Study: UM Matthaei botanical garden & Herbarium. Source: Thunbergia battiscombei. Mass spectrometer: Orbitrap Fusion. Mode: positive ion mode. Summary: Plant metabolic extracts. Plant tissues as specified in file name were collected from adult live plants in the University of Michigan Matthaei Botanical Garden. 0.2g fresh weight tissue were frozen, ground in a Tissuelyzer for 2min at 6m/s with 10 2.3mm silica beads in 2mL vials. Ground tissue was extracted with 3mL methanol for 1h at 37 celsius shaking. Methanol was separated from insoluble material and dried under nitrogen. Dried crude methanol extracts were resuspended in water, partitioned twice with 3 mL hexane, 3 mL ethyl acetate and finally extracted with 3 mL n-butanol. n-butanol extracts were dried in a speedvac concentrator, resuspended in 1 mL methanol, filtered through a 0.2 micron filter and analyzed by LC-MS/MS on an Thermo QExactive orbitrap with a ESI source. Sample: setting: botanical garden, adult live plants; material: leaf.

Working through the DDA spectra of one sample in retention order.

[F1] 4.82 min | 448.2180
125.0599, 12.8 "C7H9O2+"
143.0699, 14.8 "C7H11O3+"
163.1116, 100.0 "C11H15O+"
173.0960, 35.4 "C12H13O+"
187.1111, 17.3 "C13H15O+"
191.1066, 45.0 "C12H15O2+"
205.1224, 20.6 "C13H17O2+"
215.1059, 23.9 "C14H15O2+"
233.1170, 88.9 "C14H17O3+"
269.1381, 17.4 "C14H21O5+"
-> Likely formula C20H30O10 ([M+NH4]+, ion C20H34NO10+).
Chance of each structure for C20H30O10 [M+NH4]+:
  CC(C=CC(=O)O)=CC=CCC(OC1OC(CO)C(O)C(O)C1O)C(C)CC(=O)O (0.41)
  something else (0.59)

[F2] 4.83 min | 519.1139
283.0599, 26.3 "C16H11O5+"
313.0703, 100.0 "C17H13O6+"
323.0912, 19.7 "C19H15O5+"
337.0703, 58.8 "C19H13O6+"
351.0860, 9.6 "C20H15O6+"
361.0702, 14.4 "C21H13O6+"
379.0808, 85.4 "C21H15O7+"
397.0917, 8.5 "C21H17O8+"
483.0920, 31.8 "C24H19O11+ (2 H2O lost)"
501.1020, 9.5 "C24H21O12+ (H2O lost)"
-> Likely formula C24H22O13 ([M+H]+, ion C24H23O13+).

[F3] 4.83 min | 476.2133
69.0342, 20.1 "C4H5O+"
85.0289, 23.5 "C4H5O2+"
87.0445, 39.7 "C4H7O2+"
97.0288, 40.9 "C5H5O2+"
115.0392, 100.0 "C5H7O3+"
133.0496, 96.6 "C5H9O4+"
137.0597, 7.8
145.0495, 10.3 "C6H9O4+"
150.0762, 12.4 "C5H12NO4+"
165.0909, 39.8 "C10H13O2+"
-> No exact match. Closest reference: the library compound, CC(C)=CCc1cc(OC2OC(COC3OCC(O)(CO)C3O)C(O)C(O)C2O)ccc1O ([M+NH4]+ 490.2283), shifted by -14.0157 (-CH2). That gives C21H30O11 ([M+NH4]+). Likely change: one CH2 fewer (demethylated form or lower homolog). Treat the relationship as a lead only.

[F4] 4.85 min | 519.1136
283.0603, 28.9 "C16H11O5+"
313.0703, 100.0 "C17H13O6+"
323.0918, 19.7 "C19H15O5+"
333.0743, 8.4
337.0701, 69.9 "C19H13O6+"
351.0858, 11.2 "C20H15O6+"
361.0710, 16.0 "C21H13O6+"
379.0810, 96.8 "C21H15O7+"
483.0916, 34.9 "C24H19O11+ (2 H2O lost)"
501.1021, 8.6 "C24H21O12+ (H2O lost)"
-> Likely formula C24H22O13 ([M+H]+, ion C24H23O13+).
Chance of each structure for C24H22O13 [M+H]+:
  O=C(O)CC(=O)OCC1OC(c2c(O)cc(O)c3c(=O)cc(-c4ccc(O)cc4)oc23)C(O)C(O)C1O (0.11)
  O=C(O)CC(=O)OCC1OC(c2c(O)cc3oc(-c4ccc(O)cc4)cc(=O)c3c2O)C(O)C(O)C1O (in silico) (0.09)
  something else (0.80)

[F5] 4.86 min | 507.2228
241.1224, 2.2
259.0959, 5.5 "C15H15O4+"
281.1535, 4.9 "C19H21O2+"
297.1483, 14.1 "C19H21O3+"
299.1637, 14.6 "C19H23O3+"
309.1469, 2.3
315.1587, 30.7 "C19H23O4+"
327.1589, 13.3 "C20H23O4+"
345.1694, 100.0 "C20H25O5+"
-> Likely formula C26H34O10 ([M+H]+, ion C26H35O10+).

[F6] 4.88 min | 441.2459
165.0917, 3.6 "C10H13O2+"
201.0376, 11.5 "C6H10NaO6+"
203.0528, 7.6 "C6H12NaO6+"
261.1840, 3.9
263.1976, 14.7 "C15H28NaO2+"
441.2466, 100.0 "C21H38NaO8+ (precursor)"
-> Likely formula C21H38O8 ([M+Na]+, ion C21H38NaO8+).

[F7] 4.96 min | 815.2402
221.0806, 100.0 "C12H13O4+"
283.0605, 11.4 "C16H11O5+"
313.0708, 28.0 "C17H13O6+"
337.0706, 17.2 "C19H13O6+"
365.1218, 10.2
367.0820, 11.6 "C20H15O7+"
379.0853, 6.1
397.0903, 8.6
415.1025, 15.1 "C21H19O9+"
433.1121, 11.0 "C21H21O10+"
-> Likely formula C39H42O19 ([M+H]+, ion C39H43O19+).
Chance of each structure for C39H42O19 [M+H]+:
  COc1cc(C=CC(=O)OCC2OC(OC3C(c4c(O)cc5oc(-c6ccc(O)cc6)cc(=O)c5c4O)OC(CO)C(O)C3O)C(O)C(O)C2O)cc(OC)c1OC (in silico) (0.08)
  COc1cc(C=CC(=O)OCC2OC(Oc3cc4oc(-c5ccc(O)cc5)cc(=O)c4c(O)c3C3OC(CO)C(O)C(O)C3O)C(O)C(O)C2O)cc(OC)c1OC (in silico) (0.06)
  something else (0.86)

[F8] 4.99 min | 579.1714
73.0291, 8.0 "C3H5O2+"
297.0755, 64.6 "C17H13O5+"
327.0862, 100.0 "C18H15O6+"
351.0860, 67.8 "C20H15O6+"
375.0857, 10.2
381.0965, 46.3 "C21H17O7+"
393.0965, 36.9
411.1071, 44.8 "C22H19O8+"
429.1179, 48.7 "C22H21O9+"
447.1284, 42.2 "C22H23O10+"
-> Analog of Anomaloflavone (COc1ccc(-c2cc(=O)c3c(O)c(C4OC(CO)C(O)C(OC5OC(CO)C(O)C(O)C5O)C4O)c(O)cc3o2)cc1); mass difference -30.0106, -CH2O. Likely C27H30O14, observed as [M+H]+.

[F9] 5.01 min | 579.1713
73.0290, 8.4 "C3H5O2+"
297.0754, 64.3 "C17H13O5+"
327.0859, 100.0 "C18H15O6+"
351.0859, 67.1 "C20H15O6+"
375.0858, 8.8
381.0964, 43.5 "C21H17O7+"
393.0963, 33.4
411.1069, 42.9 "C22H19O8+"
429.1177, 45.8 "C22H21O9+"
447.1282, 38.0 "C22H23O10+"
-> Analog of Anomaloflavone (COc1ccc(-c2cc(=O)c3c(O)c(C4OC(CO)C(O)C(OC5OC(CO)C(O)C(O)C5O)C4O)c(O)cc3o2)cc1); mass difference -30.0106, -CH2O. Formula C27H30O14, [M+H]+.

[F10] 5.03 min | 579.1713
73.0291, 7.4 "C3H5O2+"
297.0756, 63.6 "C17H13O5+"
327.0862, 100.0 "C18H15O6+"
351.0861, 73.4 "C20H15O6+"
363.0857, 7.4
381.0966, 46.9 "C21H17O7+"
393.0964, 37.9
411.1074, 46.4 "C22H19O8+"
429.1174, 51.9 "C22H21O9+"
447.1285, 49.9 "C22H23O10+"
-> Likely formula C27H30O14 ([M+H]+, ion C27H31O14+). Class: Flavonoids.

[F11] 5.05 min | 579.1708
297.0756, 63.5 "C17H13O5+"
327.0861, 100.0 "C18H15O6+"
351.0861, 68.2 "C20H15O6+"
363.0860, 7.0
375.0860, 8.6
381.0965, 44.6 "C21H17O7+"
393.0966, 36.4
411.1071, 45.1 "C22H19O8+"
429.1179, 49.3 "C22H21O9+"
447.1284, 33.3 "C22H23O10+"
-> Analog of Anomaloflavone (COc1ccc(-c2cc(=O)c3c(O)c(C4OC(CO)C(O)C(OC5OC(CO)C(O)C(O)C5O)C4O)c(O)cc3o2)cc1); mass difference -30.0106, -CH2O. So [M+H]+ of C27H30O14.

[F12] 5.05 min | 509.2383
179.1066, 57.5 "C11H15O2+"
209.0961, 28.9 "C15H13O+"
241.1221, 100.0 "C16H17O2+"
251.1429, 35.6 "C18H19O+"
259.1327, 28.8 "C16H19O3+"
273.1846, 39.3 "C18H25O2+"
283.1692, 52.9 "C19H23O2+"
301.1797, 42.8 "C19H25O3+"
329.1746, 60.9 "C20H25O4+"
347.1851, 57.2 "C20H27O5+"
-> Ion formula C26H37O10+; adduct and structure open.

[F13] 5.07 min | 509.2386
179.1066, 56.0 "C11H15O2+"
209.0962, 35.1 "C15H13O+"
231.1380, 32.8 "C15H19O2+"
241.1221, 100.0 "C16H17O2+"
251.1426, 38.2 "C18H19O+"
273.1846, 36.6 "C18H25O2+"
283.1688, 56.0 "C19H23O2+"
301.1796, 47.8 "C19H25O3+"
329.1743, 74.3 "C20H25O4+"
347.1852, 66.6 "C20H27O5+"
-> Ion formula C26H37O10+; adduct and structure open.

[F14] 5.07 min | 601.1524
319.0574, 3.2 "C17H12NaO5+"
349.0680, 8.1 "C18H14NaO6+"
379.0778, 8.1 "C19H16NaO7+"
415.0786, 1.5
433.0880, 6.2 "C22H18NaO8+"
451.0996, 57.6 "C22H20NaO9+"
469.1104, 72.6 "C22H22NaO10+"
481.1135, 5.7 "C25H21O10+"
583.1425, 3.1 "C27H28NaO13+ (H2O lost)"
601.1526, 100.0 "C27H30NaO14+ (precursor)"
-> Ion formula C27H30NaO14+; adduct and structure open.

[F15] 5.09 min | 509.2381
179.1069, 48.4 "C11H15O2+"
209.0968, 34.6 "C15H13O+"
241.1221, 100.0 "C16H17O2+"
251.1430, 37.9 "C18H19O+"
259.1330, 34.5 "C16H19O3+"
273.1850, 46.7 "C18H25O2+"
283.1692, 56.6 "C19H23O2+"
301.1795, 52.9 "C19H25O3+"
329.1745, 86.5 "C20H25O4+"
347.1851, 79.4 "C20H27O5+"
-> Ion formula C26H37O10+; adduct and structure open.

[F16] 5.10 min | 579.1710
285.0752, 9.6 "C16H13O5+"
297.0756, 54.7 "C17H13O5+"
327.0860, 100.0 "C18H15O6+"
351.0862, 65.0 "C20H15O6+"
363.0865, 9.9
381.0965, 47.7 "C21H17O7+"
393.0957, 33.7
411.1072, 41.6 "C22H19O8+"
429.1184, 44.8 "C22H21O9+"
447.1291, 34.9 "C22H23O10+"
-> Likely formula C27H30O14 ([M+H]+, ion C27H31O14+). Class: Flavonoids.

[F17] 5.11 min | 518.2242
69.0341, 17.0 "C4H5O+"
85.0290, 40.8 "C4H5O2+"
85.0654, 21.2 "C5H9O+"
87.0445, 32.9 "C4H7O2+"
97.0288, 46.0 "C5H5O2+"
115.0391, 86.1 "C5H7O3+"
123.0442, 97.9 "C7H7O2+"
127.0391, 21.8 "C6H7O3+"
133.0497, 100.0 "C5H9O4+"
145.0492, 31.5 "C6H9O4+"
-> Likely formula C23H32O12 ([M+NH4]+, ion C23H36NO12+).

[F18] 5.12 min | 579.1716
60.0453, 13.1
297.0751, 58.2 "C17H13O5+"
327.0859, 100.0 "C18H15O6+"
351.0862, 69.2 "C20H15O6+"
381.0967, 68.3 "C21H17O7+"
393.0967, 34.4
411.1074, 40.9 "C22H19O8+"
417.1178, 12.1 "C21H21O9+"
429.1180, 37.5 "C22H21O9+"
447.1266, 38.1
-> Likely formula C27H30O14 ([M+H]+, ion C27H31O14+). Class: Flavonoids.

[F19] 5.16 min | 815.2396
175.0391, 12.6 "C10H7O3+"
207.0653, 100.0 "C11H11O4+"
297.0766, 9.4 "C17H13O5+"
327.0858, 29.6 "C18H15O6+"
351.0801, 19.3
381.0935, 5.4
393.0966, 10.6 "C22H17O7+"
411.1066, 6.9 "C22H19O8+"
429.1212, 16.5
447.1285, 10.5 "C22H23O10+"
-> Likely formula C39H42O19 ([M+H]+, ion C39H43O19+).
Chance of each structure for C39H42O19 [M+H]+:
  Spinosin 6'''-(E)-sinapoyl ester, COc1cc(C=CC(=O)OCC2OC(OC3C(c4c(OC)cc5oc(-c6ccc(O)cc6)cc(=O)c5c4O)OC(CO)C(O)C3O)C(O)C(O)C2O)cc(OC)c1O (0.24)
  something else (0.76)

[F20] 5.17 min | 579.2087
60.0452, 8.4
297.0762, 7.8 "C17H13O5+"
313.1420, 17.6
313.2553, 6.5
315.1581, 8.9 "C19H23O4+"
327.0872, 9.7 "C18H15O6+"
343.1540, 36.4 "C20H23O5+"
351.0881, 8.6
361.1641, 100.0 "C20H25O6+"
447.1294, 7.3 "C22H23O10+"
-> Ion formula C28H35O13+; adduct and structure open.

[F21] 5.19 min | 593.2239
241.1225, 2.1
259.0966, 3.6
281.1529, 4.7 "C19H21O2+"
297.1483, 15.6 "C19H21O3+"
299.1638, 17.4 "C19H23O3+"
309.1490, 3.2
315.1588, 31.9 "C19H23O4+"
327.1597, 12.5 "C20H23O4+"
336.3109, 2.0
345.1694, 100.0 "C20H25O5+"
-> Likely formula C29H36O13 ([M+H]+, ion C29H37O13+).

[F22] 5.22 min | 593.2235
249.1273, 2.1
259.0961, 4.4 "C15H15O4+"
281.1535, 5.0 "C19H21O2+"
297.1484, 17.3 "C19H21O3+"
299.1309, 2.3
299.1636, 14.8 "C19H23O3+"
309.1470, 2.3
315.1588, 28.6 "C19H23O4+"
327.1581, 11.7 "C20H23O4+"
345.1694, 100.0 "C20H25O5+"
-> Likely formula C29H36O13 ([M+H]+, ion C29H37O13+).

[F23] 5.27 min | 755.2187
147.0441, 100.0 "C9H7O2+"
297.0767, 20.0 "C17H13O5+"
327.0866, 52.0 "C18H15O6+"
336.2942, 17.1
351.0848, 34.7
381.0975, 20.1 "C21H17O7+"
393.0986, 16.6
411.1096, 15.0
429.1183, 21.6 "C22H21O9+"
447.1295, 16.8 "C22H23O10+"
-> Likely formula C37H38O17 ([M+H]+, ion C37H39O17+). Class: Flavonoids.
Chance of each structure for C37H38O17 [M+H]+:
  COc1cc2oc(-c3ccc(O)cc3)cc(=O)c2c(O)c1C1OC(CO)C(O)C(O)C1OC1OC(COC(=O)C=Cc2ccc(O)cc2)C(O)C(O)C1O (0.18)
  something else (0.82)

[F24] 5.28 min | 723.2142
297.0773, 11.6
327.0862, 93.7 "C18H15O6+"
336.2576, 7.8
336.2984, 9.0
351.0864, 47.6 "C20H15O6+"
375.0858, 7.8 "C22H15O6+"
393.0965, 100.0 "C22H17O7+"
555.1473, 17.9
573.1629, 23.3
591.1707, 15.7 "C28H31O14+"
-> Likely formula C33H38O18 ([M+H]+, ion C33H39O18+). Class: Flavonoids.

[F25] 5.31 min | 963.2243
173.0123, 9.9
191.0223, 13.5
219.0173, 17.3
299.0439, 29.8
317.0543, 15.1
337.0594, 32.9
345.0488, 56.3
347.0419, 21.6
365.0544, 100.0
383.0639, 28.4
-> Unassigned.

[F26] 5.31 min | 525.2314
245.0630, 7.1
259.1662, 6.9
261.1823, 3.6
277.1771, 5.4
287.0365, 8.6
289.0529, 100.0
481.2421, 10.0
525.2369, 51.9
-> Unknown.

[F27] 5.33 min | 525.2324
82.0500, 3.0
182.0533, 3.4
245.0623, 6.2 "C8H14NaO7+"
259.1672, 6.2 "C15H24NaO2+"
277.1790, 4.2 "C17H25O3+"
287.0367, 7.9 "C9H12NaO9+"
289.0527, 100.0 "C9H14NaO9+"
333.7565, 3.8
481.2380, 7.5
525.2318, 40.0 "C24H38NaO11+ (precursor)"
-> Likely formula C24H38O11 ([M+Na]+, ion C24H38NaO11+).

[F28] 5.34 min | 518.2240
85.0289, 44.6 "C4H5O2+"
97.0288, 11.8 "C5H5O2+"
103.0393, 58.1 "C4H7O3+"
109.0287, 6.4 "C6H5O2+"
127.0391, 100.0 "C6H7O3+"
145.0496, 71.2 "C6H9O4+"
163.0602, 41.1 "C6H11O5+"
187.0603, 8.4 "C8H11O5+"
195.1017, 18.6 "C11H15O3+"
271.0808, 11.7 "C12H15O7+"
-> Likely formula C23H32O12 ([M+NH4]+, ion C23H36NO12+). Class: Saccharolipids.
Chance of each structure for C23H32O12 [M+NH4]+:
  C=CCc1cc(OC)c(OC2OC(COC(=O)CC(C)(O)CC(=O)O)C(O)C(O)C2O)c(OC)c1 (in silico) (0.22)
  something else (0.78)

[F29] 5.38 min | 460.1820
85.0290, 45.0 "C4H5O2+"
97.0289, 15.4 "C5H5O2+"
105.0186, 25.4 "C3H5O4+"
109.0287, 20.3 "C6H5O2+"
127.0391, 51.8 "C6H7O3+"
145.0495, 28.0 "C6H9O4+"
159.0289, 19.2 "C6H7O5+"
163.0752, 16.5 "C10H11O2+"
195.1015, 100.0 "C11H15O3+"
231.0497, 13.4 "C9H11O7+"
-> Likely formula C20H26O11 ([M+NH4]+, ion C20H30NO11+).
Chance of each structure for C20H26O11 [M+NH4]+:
  C=CCc1cc(OC)c(OC2OC(COC(=O)CC(=O)O)C(O)C(O)C2O)c(OC)c1 (in silico) (0.11)
  something else (0.89)

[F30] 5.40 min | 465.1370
167.0314, 1.5
216.0753, 7.6 "C11H13NaO3+•"
217.0834, 15.7 "C11H14NaO3+"
227.0524, 4.0 "C8H12NaO6+"
271.0424, 5.7 "C9H12NaO8+"
379.1365, 8.8 "C17H24NaO8+ (C3H2O3 lost)"
403.1376, 2.0
421.1466, 59.0 "C19H26NaO9+ (CO2 lost)"
465.1366, 100.0 "C20H26NaO11+ (precursor)"
-> Likely formula C20H26O11 ([M+Na]+, ion C20H26NaO11+).
Chance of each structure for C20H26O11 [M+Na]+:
  CC=Cc1cc(OC)c(OC2OC(COC(=O)CC(=O)O)C(O)C(O)C2O)c(OC)c1 (in silico) (0.18)
  something else (0.82)

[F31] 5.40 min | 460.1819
85.0290, 40.6 "C4H5O2+"
97.0288, 14.6 "C5H5O2+"
105.0186, 24.2 "C3H5O4+"
109.0287, 15.6 "C6H5O2+"
127.0391, 51.8 "C6H7O3+"
145.0495, 29.4 "C6H9O4+"
159.0287, 17.8 "C6H7O5+"
163.0754, 14.3 "C10H11O2+"
195.1015, 100.0 "C11H15O3+"
231.0497, 12.3 "C9H11O7+"
-> Likely formula C20H26O11 ([M+NH4]+, ion C20H30NO11+).
Chance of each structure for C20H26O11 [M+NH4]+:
  C=CCc1cc(OC)c(OC2OC(COC(=O)CC(=O)O)C(O)C(O)C2O)c(OC)c1 (in silico) (0.11)
  something else (0.89)

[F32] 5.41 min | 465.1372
216.0765, 7.5 "C11H13NaO3+•"
217.0837, 17.6 "C11H14NaO3+"
227.0535, 4.5 "C8H12NaO6+"
271.0420, 4.7 "C9H12NaO8+"
303.0508, 3.2
329.3008, 3.5
331.2365, 4.2
379.1359, 13.7 "C17H24NaO8+ (C3H2O3 lost)"
421.1461, 63.2 "C19H26NaO9+ (CO2 lost)"
465.1365, 100.0 "C20H26NaO11+ (precursor)"
-> Likely formula C20H26O11 ([M+Na]+, ion C20H26NaO11+).
Chance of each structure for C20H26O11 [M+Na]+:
  CC=Cc1cc(OC)c(OC2OC(COC(=O)CC(=O)O)C(O)C(O)C2O)c(OC)c1 (in silico) (0.18)
  something else (0.82)

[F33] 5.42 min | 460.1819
85.0289, 40.6 "C4H5O2+"
97.0292, 18.4 "C5H5O2+"
105.0187, 31.9 "C3H5O4+"
109.0290, 17.4 "C6H5O2+"
127.0392, 63.5 "C6H7O3+"
145.0495, 30.8 "C6H9O4+"
159.0292, 16.2 "C6H7O5+"
163.0759, 20.4 "C10H11O2+"
195.1015, 100.0 "C11H15O3+"
231.0508, 17.0 "C9H11O7+"
-> Likely formula C20H26O11 ([M+NH4]+, ion C20H30NO11+).
Chance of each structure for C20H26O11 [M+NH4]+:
  C=CCc1cc(OC)c(OC2OC(COC(=O)CC(=O)O)C(O)C(O)C2O)c(OC)c1 (in silico) (0.11)
  something else (0.89)

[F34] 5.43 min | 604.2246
69.0342, 19.1 "C4H5O+"
85.0290, 56.5 "C4H5O2+"
97.0288, 52.8 "C5H5O2+"
105.0186, 70.2 "C3H5O4+"
109.0288, 21.3 "C6H5O2+"
115.0394, 28.5 "C5H7O3+"
127.0391, 100.0 "C6H7O3+"
145.0494, 65.0 "C6H9O4+"
159.0291, 17.6 "C6H7O5+"
231.0494, 43.5 "C9H11O7+"
-> Likely formula C26H34O15 ([M+NH4]+, ion C26H38NO15+).

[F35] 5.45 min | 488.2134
85.0290, 43.6 "C4H5O2+"
97.0288, 24.6 "C5H5O2+"
103.0393, 52.5 "C4H7O3+"
109.0287, 12.5 "C6H5O2+"
127.0390, 100.0 "C6H7O3+"
145.0495, 75.0 "C6H9O4+"
163.0599, 34.0 "C6H11O5+"
271.0807, 10.0 "C12H15O7+"
289.0925, 7.1 "C12H17O8+"
336.2878, 7.5
-> Likely formula C22H30O11 ([M+NH4]+, ion C22H34NO11+). Class: Saccharolipids.
Chance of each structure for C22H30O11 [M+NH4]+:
  C=CCc1ccc(OC2OC(COC(=O)CC(C)(O)CC(=O)O)C(O)C(O)C2O)c(OC)c1 (in silico) (0.15)
  something else (0.85)

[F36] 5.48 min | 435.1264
187.0726, 1.6
227.0525, 4.6 "C8H12NaO6+"
271.0426, 6.1 "C9H12NaO8+"
349.1252, 10.5 "C16H22NaO7+ (C3H2O3 lost)"
373.1263, 2.1
391.1357, 59.6 "C18H24NaO8+ (CO2 lost)"
435.1259, 100.0 "C19H24NaO10+ (precursor)"
-> Likely formula C19H24O10 ([M+Na]+, ion C19H24NaO10+).
Chance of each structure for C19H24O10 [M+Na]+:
  C=CCc1ccc(OC2OC(COC(=O)CC(=O)O)C(O)C(O)C2O)c(OC)c1 (0.45)
  something else (0.55)

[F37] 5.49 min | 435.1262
167.0320, 1.4
187.0725, 1.4
227.0527, 3.8 "C8H12NaO6+"
271.0425, 5.5 "C9H12NaO8+"
336.3014, 1.7
336.3384, 1.9
349.1255, 10.8 "C16H22NaO7+ (C3H2O3 lost)"
373.1255, 2.8 "C18H22NaO7+ (CH2O3 lost)"
391.1357, 55.3 "C18H24NaO8+ (CO2 lost)"
435.1260, 100.0 "C19H24NaO10+ (precursor)"
-> Likely formula C19H24O10 ([M+Na]+, ion C19H24NaO10+).
Chance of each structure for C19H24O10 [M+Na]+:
  C=CCc1ccc(OC2OC(COC(=O)CC(=O)O)C(O)C(O)C2O)c(OC)c1 (0.45)
  something else (0.55)

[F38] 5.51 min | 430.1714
69.0344, 12.7 "C4H5O+"
85.0289, 42.4 "C4H5O2+"
97.0289, 26.4 "C5H5O2+"
99.0447, 18.2 "C5H7O2+"
105.0185, 32.4 "C3H5O4+"
109.0291, 16.0 "C6H5O2+"
127.0391, 100.0 "C6H7O3+"
145.0495, 64.5 "C6H9O4+"
165.0911, 24.9 "C10H13O2+"
231.0500, 51.2 "C9H11O7+"
-> Likely formula C19H24O10 ([M+NH4]+, ion C19H28NO10+).
Chance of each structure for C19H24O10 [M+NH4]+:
  C=CCc1ccc(OC2OC(COC(=O)CC(=O)O)C(O)C(O)C2O)c(OC)c1 (0.26)
  something else (0.74)
